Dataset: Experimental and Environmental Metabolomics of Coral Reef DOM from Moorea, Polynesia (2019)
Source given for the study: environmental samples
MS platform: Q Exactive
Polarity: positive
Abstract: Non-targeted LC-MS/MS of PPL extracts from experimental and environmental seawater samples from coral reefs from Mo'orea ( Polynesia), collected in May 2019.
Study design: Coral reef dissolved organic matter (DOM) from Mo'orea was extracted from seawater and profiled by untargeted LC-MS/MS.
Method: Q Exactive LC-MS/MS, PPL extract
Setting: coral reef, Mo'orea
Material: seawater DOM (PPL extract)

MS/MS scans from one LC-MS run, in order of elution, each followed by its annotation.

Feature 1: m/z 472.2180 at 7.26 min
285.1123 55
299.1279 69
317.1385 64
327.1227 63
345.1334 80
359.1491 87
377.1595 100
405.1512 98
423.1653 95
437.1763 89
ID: Fragments: 423.1653 C21H27O9+, 377.1595 C20H25O7+, 359.1491 C20H23O6+, 345.1334 C19H21O6+. The ion is C22H34NO10+. (p = 0.99)

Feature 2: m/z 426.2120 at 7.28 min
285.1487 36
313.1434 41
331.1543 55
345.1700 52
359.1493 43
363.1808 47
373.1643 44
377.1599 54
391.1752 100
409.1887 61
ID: Likely formula C21H28O8 ([M+NH4]+, ion C21H32NO8+). (p = 0.97)

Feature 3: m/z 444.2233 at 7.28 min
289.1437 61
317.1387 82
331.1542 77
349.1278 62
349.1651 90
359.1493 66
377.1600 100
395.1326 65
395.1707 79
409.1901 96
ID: Likely formula C21H30O9 ([M+NH4]+, ion C21H34NO9+). (p = 0.98)

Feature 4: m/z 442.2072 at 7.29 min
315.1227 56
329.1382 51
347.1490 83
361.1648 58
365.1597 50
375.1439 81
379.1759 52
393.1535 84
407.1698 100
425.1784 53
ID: Likely formula C21H28O9 ([M+NH4]+, ion C21H32NO9+). (p = 0.97)

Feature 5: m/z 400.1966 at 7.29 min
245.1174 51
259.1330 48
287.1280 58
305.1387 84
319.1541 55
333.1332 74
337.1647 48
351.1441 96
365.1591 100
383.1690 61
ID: Likely formula C19H26O8 ([M+NH4]+, ion C19H30NO8+). (p = 0.97)

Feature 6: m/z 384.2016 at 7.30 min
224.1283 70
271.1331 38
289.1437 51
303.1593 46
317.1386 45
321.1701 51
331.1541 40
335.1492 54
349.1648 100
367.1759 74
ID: The ion is C19H30NO7+. (p = 1.00)

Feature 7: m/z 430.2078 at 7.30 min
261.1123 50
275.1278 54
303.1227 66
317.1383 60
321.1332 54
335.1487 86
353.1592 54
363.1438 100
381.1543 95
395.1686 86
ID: Likely formula C20H28O9 ([M+NH4]+, ion C20H32NO9+). (p = 0.96)

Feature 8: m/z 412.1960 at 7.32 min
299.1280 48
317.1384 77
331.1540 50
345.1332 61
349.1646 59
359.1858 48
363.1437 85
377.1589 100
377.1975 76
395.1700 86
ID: Peaks explained: 395.1700 C20H27O8+, 377.1589 C20H25O7+, 363.1437 C19H23O7+, 317.1384 C18H21O5+. Likely formula C20H26O8 ([M+NH4]+, ion C20H30NO8+). (p = 0.98)

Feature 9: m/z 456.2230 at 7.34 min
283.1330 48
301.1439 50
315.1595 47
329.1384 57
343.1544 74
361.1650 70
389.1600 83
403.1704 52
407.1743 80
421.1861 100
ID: Main product ions: 421.1861 C22H29O8+, 389.1600 C21H25O7+, 361.1650 C20H25O6+, 343.1544 C20H23O5+. Likely formula C22H30O9 ([M+NH4]+, ion C22H34NO9+). (p = 0.98)

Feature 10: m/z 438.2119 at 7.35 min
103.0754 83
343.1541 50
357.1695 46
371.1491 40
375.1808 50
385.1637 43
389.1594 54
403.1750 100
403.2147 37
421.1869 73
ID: Likely formula C22H28O8 ([M+NH4]+, ion C22H32NO8+). (p = 0.95)

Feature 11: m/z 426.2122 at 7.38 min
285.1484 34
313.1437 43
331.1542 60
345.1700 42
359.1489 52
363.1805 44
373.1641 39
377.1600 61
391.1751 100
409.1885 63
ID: Likely formula C21H28O8 ([M+NH4]+, ion C21H32NO8+). (p = 0.96)

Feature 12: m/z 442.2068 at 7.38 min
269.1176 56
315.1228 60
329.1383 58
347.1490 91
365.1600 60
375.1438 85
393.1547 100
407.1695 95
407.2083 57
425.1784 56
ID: Likely formula C21H28O9 ([M+NH4]+, ion C21H32NO9+). (p = 0.96)

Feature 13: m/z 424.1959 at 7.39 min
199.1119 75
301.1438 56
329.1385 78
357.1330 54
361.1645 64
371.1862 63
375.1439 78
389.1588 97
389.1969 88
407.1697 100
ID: Likely formula C21H26O8 ([M+NH4]+, ion C21H30NO8+). (p = 0.96)

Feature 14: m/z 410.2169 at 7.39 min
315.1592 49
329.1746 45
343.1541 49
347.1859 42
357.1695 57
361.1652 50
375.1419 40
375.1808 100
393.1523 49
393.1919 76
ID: Likely formula C21H28O7 ([M+NH4]+, ion C21H32NO7+). (p = 0.95)

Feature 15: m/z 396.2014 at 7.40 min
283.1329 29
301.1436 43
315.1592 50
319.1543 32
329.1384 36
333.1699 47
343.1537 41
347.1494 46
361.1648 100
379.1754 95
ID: Likely formula C20H26O7 ([M+NH4]+, ion C20H30NO7+). (p = 0.96)

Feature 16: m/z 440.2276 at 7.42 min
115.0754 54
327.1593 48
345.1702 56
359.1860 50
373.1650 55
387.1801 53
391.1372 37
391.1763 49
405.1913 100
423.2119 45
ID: Assigned ions: 405.1913 C22H29O7+, 345.1702 C20H25O5+. The ion is C22H34NO8+. (p = 1.00)

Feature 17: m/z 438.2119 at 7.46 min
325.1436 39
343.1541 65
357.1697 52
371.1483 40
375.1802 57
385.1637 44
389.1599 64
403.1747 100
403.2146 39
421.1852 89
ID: Assigned ions: 421.1852 C22H29O8+, 403.1747 C22H27O7+, 389.1599 C21H25O7+, 343.1541 C20H23O5+. Likely formula C22H28O8 ([M+NH4]+, ion C22H32NO8+). Likely class: Prenol lipids. (p = 0.96)

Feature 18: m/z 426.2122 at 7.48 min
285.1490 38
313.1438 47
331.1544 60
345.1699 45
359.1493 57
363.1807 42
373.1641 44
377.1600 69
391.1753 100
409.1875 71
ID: Assigned ions: 391.1753 C21H27O7+, 377.1600 C20H25O7+, 359.1493 C20H23O6+, 331.1544 C19H23O5+. Likely formula C21H28O8 ([M+NH4]+, ion C21H32NO8+). (p = 0.96)

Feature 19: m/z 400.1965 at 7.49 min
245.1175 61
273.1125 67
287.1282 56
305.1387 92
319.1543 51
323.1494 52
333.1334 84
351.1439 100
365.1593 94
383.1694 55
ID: Likely formula C19H26O8 ([M+NH4]+, ion C19H30NO8+). (p = 0.97)

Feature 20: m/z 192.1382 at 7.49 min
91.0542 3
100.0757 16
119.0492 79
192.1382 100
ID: Best structure, with high confidence: DEET, CCN(CC)C(=O)c1cccc(C)c1 (C12H17NO, [M+H]+). Likely class: Benzene and substituted derivatives. (p = 0.94).
Chance of each structure for C12H17NO [M+H]+: DEET, CCN(CC)C(=O)c1cccc(C)c1: 0.94; none of these: 0.06

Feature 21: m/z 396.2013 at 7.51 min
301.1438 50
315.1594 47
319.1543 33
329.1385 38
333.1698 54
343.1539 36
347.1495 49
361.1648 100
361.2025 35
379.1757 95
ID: Likely formula C20H26O7 ([M+NH4]+, ion C20H30NO7+). (p = 0.98)

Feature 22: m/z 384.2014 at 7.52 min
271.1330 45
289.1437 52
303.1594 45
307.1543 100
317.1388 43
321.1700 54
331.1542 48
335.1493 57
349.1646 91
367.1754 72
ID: Likely formula C19H26O7 ([M+NH4]+, ion C19H30NO7+). (p = 0.95)

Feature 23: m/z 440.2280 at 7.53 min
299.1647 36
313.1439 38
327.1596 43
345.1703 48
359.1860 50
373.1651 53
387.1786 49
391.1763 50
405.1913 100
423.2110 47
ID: Fragments: 405.1913 C22H29O7+, 391.1763 C21H27O7+, 373.1651 C21H25O6+, 359.1860 C21H27O5+. Likely formula C22H30O8 ([M+NH4]+, ion C22H34NO8+). (p = 0.97)

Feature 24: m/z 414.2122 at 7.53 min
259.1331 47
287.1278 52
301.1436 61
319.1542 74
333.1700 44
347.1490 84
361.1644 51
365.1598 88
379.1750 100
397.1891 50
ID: Assigned ions: 379.1750 C20H27O7+, 365.1598 C19H25O7+. Likely formula C20H28O8 ([M+NH4]+, ion C20H32NO8+). (p = 0.98)

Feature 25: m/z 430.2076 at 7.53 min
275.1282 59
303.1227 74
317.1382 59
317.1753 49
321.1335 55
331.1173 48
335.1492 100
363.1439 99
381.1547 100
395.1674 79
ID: Fragment formulas: 381.1547 C19H25O8+, 363.1439 C19H23O7+, 335.1492 C18H23O6+, 321.1335 C17H21O6+, 317.1382 C18H21O5+, 303.1227 C17H19O5+. Likely formula C20H28O9 ([M+NH4]+, ion C20H32NO9+). (p = 0.98)

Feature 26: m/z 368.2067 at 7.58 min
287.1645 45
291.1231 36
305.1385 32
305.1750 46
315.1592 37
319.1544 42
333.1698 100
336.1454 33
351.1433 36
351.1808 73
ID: Likely formula C19H26O6 ([M+NH4]+, ion C19H30NO6+). (p = 0.94)

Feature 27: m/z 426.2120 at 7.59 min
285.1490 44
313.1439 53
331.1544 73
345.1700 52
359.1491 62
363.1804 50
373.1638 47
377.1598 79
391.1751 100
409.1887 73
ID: Assigned ions: 391.1751 C21H27O7+, 377.1598 C20H25O7+. Likely formula C21H28O8 ([M+NH4]+, ion C21H32NO8+). (p = 0.95)

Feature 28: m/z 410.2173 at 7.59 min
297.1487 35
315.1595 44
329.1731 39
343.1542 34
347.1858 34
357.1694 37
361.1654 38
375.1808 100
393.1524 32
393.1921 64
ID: Likely formula C21H28O7 ([M+NH4]+, ion C21H32NO7+). (p = 0.96)

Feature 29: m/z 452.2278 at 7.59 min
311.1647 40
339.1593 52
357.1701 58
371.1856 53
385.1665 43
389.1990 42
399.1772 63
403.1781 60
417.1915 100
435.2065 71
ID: Fragments: 417.1915 C23H29O7+, 357.1701 C21H25O5+. Likely formula C23H30O8 ([M+NH4]+, ion C23H34NO8+). (p = 0.97)

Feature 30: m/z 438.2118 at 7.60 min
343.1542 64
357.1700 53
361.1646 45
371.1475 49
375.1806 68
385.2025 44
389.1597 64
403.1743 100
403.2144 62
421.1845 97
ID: Fragment formulas: 403.1743 C22H27O7+, 389.1597 C21H25O7+, 375.1806 C21H27O6+, 343.1542 C20H23O5+. Likely formula C22H28O8 ([M+NH4]+, ion C22H32NO8+). Likely class: Prenol lipids. (p = 0.97)
